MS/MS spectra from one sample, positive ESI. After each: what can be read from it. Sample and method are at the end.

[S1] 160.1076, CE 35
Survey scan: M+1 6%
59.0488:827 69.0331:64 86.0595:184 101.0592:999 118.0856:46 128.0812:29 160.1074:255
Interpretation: Likely formula C6H13N3O2 ([M+H]+, ion C6H14N3O2+). Likely class: Carboxylic acids and derivatives. Observed at 4.1 min.
Structure candidates for C6H13N3O2 [M+H]+, most likely first: Guanidinobutyric acid methyl ester, COC(=O)CCCNC(=N)N: 0.49 | none of these: 0.51
Peaks: 160.1074 precursor | 118.0856 C5H12NO2+ loss of CH2N2 | 101.0592 C5H9O2+ loss of CH5N3 | 86.0595 C4H8NO+ loss of C2H6N2O | 69.0331 C4H5O+ loss of C2H9N3O | 59.0488 C3H7O+

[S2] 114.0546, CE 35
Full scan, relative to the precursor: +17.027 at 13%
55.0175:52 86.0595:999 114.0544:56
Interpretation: Composition C5H8NO2+; not identified further. Observed at 4.1 min.
Peaks: 114.0544 precursor | 86.0595 C4H8NO+ loss of CO | 55.0175 C3H3O+ loss of C2H5NO

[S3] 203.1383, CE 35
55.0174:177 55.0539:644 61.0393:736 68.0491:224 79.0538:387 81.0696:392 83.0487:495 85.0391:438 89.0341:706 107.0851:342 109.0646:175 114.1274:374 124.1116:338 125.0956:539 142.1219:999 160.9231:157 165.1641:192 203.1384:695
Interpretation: Likely formula C9H18N2O3 ([M+H]+, ion C9H19N2O3+). Observed at 4.1 min.
Peaks: 203.1384 precursor | 142.1219 C8H16NO+ loss of CH3NO2 | 125.0956 C8H13O+ loss of CH6N2O2 | 124.1116 C8H14N+ loss of CH5NO3 | 114.1274 C7H16N+ loss of C2H3NO3 | 109.0646 C7H9O+ loss of C2H10N2O2 | 107.0851 C8H11+ loss of CH8N2O3 | 89.0341 C2H5N2O2+ | 85.0391 C3H5N2O+ | 83.0487 C5H7O+ | 81.0696 C6H9+ | 79.0538 C6H7+ | 68.0491 C4H6N+ | 55.0539 C4H7+ | 55.0174 C3H3O+

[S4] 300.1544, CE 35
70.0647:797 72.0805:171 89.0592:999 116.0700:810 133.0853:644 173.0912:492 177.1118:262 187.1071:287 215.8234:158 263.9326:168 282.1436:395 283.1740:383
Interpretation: Likely formula C13H21N3O5 ([M+H]+, ion C13H22N3O5+). Likely class: Carboxylic acids and derivatives. Observed at 4.1 min.
Structure candidates for C13H21N3O5 [M+H]+, most likely first: CC(C)C(NC=O)C(=O)NCC(=O)N1CCCC1C(=O)O (in silico): 0.17 | none of these: 0.83
Peaks: 282.1436 C13H20N3O4+ loss of H2O | 187.1071 C8H15N2O3+ | 177.1118 C8H17O4+ | 173.0912 C7H13N2O3+ | 133.0853 C6H13O3+ | 116.0700 C5H10NO2+ | 89.0592 C4H9O2+ | 72.0805 C4H10N+ | 70.0647 C4H8N+

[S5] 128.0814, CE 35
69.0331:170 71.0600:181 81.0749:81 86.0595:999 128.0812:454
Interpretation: Likely formula C5H9N3O ([M+H]+, ion C5H10N3O+). Observed at 4.2 min.
Peaks: 128.0812 precursor | 86.0595 C4H8NO+ loss of CH2N2 | 71.0600 C3H7N2+ loss of C2H3NO | 69.0331 C4H5O+ loss of CH5N3

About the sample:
Source: Homo sapiens
Mass spectrometer: Obitrap ID-X Tribrid
Study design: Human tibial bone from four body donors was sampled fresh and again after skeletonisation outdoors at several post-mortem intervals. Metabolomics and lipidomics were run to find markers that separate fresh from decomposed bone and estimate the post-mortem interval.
Sample: clinical group: deceased body donor; material: tibial bone; method: HILIC, positive ESI, metabolomics; time: 2-10 days (fresh, pre-placement); decomposition stage: Fresh
Dataset: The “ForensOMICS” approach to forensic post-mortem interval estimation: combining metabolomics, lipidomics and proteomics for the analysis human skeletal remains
